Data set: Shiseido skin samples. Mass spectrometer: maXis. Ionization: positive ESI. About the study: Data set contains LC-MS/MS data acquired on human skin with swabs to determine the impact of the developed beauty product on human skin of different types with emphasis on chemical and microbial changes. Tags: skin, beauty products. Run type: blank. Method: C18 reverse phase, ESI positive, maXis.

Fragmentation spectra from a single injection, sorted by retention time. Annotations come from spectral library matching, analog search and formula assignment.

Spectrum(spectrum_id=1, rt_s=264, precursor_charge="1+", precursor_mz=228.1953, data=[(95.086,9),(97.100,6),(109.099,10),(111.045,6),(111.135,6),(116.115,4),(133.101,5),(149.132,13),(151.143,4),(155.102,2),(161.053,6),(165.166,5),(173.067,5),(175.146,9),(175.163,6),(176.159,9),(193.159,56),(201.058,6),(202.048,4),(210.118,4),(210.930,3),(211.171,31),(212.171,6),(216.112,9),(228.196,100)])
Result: The ion is C13H26NO2+. (p = 0.98).
Peak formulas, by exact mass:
95.086 C7H11+
97.100 C7H13+
111.045 C6H7O2+
133.101 C10H13+ (C3H13NO2 lost)
149.132 C11H17+ (C2H9NO2 lost)
193.159 C13H21O+ (H2O + NH3 lost)
211.171 C13H23O2+ (NH3 lost)
228.196 C13H26NO2+ (precursor)

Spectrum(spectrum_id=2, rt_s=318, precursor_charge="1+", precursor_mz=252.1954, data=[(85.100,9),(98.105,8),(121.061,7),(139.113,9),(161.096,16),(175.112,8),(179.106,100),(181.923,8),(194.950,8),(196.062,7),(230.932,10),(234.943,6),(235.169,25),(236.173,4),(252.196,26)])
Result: The ion is C15H26NO2+. (p = 0.95).
Peak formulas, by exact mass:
85.100 C6H13+
139.113 C9H15O+
175.112 C12H15O+ (C3H11NO lost)
179.106 C11H15O2+ (C4H11N lost)
235.169 C15H23O2+ (NH3 lost)
252.196 C15H26NO2+ (precursor)

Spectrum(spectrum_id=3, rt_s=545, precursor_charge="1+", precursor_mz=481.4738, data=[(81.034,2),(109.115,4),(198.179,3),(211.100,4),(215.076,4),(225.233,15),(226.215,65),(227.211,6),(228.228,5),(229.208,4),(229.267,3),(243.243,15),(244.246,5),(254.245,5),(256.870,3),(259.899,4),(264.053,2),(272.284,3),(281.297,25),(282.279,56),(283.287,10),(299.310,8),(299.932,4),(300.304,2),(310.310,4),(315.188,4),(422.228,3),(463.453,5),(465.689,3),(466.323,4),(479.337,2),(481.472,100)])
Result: Ion C30H61N2O2+, likely [M+H]+ of C30H60N2O2; structure open. (p = 0.93).
Chance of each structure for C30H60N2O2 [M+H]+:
CCCCCCCCCCCCCCCC(=O)NCCNC(=O)CCCCCCCCCCC (in silico) 18%
other 82%
Peak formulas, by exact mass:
225.233 C14H29N2+
226.215 C14H28NO+
227.211 C13H27N2O+
229.267 C14H33N2+
243.243 C14H31N2O+
254.245 C16H32NO+
281.297 C18H37N2+
282.279 C18H36NO+
310.310 C20H40NO+
481.472 C30H61N2O2+ (precursor)

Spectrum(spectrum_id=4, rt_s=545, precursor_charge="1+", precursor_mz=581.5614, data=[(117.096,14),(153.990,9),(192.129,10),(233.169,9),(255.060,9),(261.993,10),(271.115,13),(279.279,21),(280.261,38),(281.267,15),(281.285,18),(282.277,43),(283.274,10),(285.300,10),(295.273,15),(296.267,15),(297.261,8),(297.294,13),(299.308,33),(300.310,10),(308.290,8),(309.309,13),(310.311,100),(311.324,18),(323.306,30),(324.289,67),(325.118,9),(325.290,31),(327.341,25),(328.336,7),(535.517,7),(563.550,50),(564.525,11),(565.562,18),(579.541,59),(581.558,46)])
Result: Formula only (level 4): C36H72N2O3, [M+H]+.
Peak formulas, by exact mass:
279.279 C18H35N2+
280.261 C18H34NO+
281.285 C19H37O+
282.277 C18H36NO+
283.274 C17H35N2O+
295.273 C18H35N2O+
297.261 C22H33+
299.308 C18H39N2O+
310.311 C20H40NO+
323.306 C20H39N2O+
324.289 C20H38NO2+
535.517 C34H67N2O2+ (C2H6O lost)
563.550 C36H71N2O2+ (H2O lost)
581.558 C36H73N2O3+ (precursor)

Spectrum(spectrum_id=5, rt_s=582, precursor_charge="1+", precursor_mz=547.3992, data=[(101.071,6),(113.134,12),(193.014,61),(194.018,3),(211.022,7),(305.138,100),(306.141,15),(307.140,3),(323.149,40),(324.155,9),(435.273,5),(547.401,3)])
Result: Level 3: C33H54O6 | [M+H]+ | Tris(2-ethylhexyl)trimellitate or isomer | CCCCC(CC)COC(=O)c1ccc(C(=O)OCC(CC)CCCC)c(C(=O)OCC(CC)CCCC)c1.
Peak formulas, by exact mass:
113.134 C8H17+
193.014 C9H5O5+
305.138 C17H21O5+
323.149 C17H23O6+
435.273 C25H39O6+
547.401 C33H55O6+ (precursor)

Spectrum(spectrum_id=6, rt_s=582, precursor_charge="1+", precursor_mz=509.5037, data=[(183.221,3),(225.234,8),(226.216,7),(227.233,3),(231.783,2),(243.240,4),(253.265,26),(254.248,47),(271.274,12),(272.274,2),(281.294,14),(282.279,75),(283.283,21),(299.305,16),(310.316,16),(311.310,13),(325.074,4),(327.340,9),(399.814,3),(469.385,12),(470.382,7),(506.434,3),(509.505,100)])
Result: Ion C32H65N2O2+, likely [M+H]+ of C32H64N2O2; structure open. (p = 0.93).
Chance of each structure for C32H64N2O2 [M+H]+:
N-[2-(tetradecanoylamino)ethyl]hexadecanamide, CCCCCCCCCCCCCCCC(=O)NCCNC(=O)CCCCCCCCCCCCC 50%
other 50%
Peak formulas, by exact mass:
225.234 C14H29N2+
226.216 C14H28NO+
253.265 C16H33N2+
254.248 C16H32NO+
271.274 C16H35N2O+
281.294 C18H37N2+
282.279 C18H36NO+
299.305 C18H39N2O+
327.340 C20H43N2O+
509.505 C32H65N2O2+ (precursor)

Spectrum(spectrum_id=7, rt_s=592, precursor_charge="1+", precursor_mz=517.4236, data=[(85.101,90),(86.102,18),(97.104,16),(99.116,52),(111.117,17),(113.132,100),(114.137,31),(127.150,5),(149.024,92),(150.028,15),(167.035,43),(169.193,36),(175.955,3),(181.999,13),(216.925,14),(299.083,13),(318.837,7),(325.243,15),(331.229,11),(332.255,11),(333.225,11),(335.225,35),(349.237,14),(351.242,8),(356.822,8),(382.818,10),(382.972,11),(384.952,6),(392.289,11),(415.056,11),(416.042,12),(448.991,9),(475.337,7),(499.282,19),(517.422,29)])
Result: The ion is C33H57O4+. Likely class: Benzene and substituted derivatives. (p = 0.90).
Peak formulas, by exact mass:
85.101 C6H13+
99.116 C7H15+
111.117 C8H15+
113.132 C8H17+
149.024 C8H5O3+
167.035 C8H7O4+
169.193 C12H25+
331.229 C21H31O3+
335.225 C20H31O4+
349.237 C21H33O4+
517.422 C33H57O4+ (precursor)
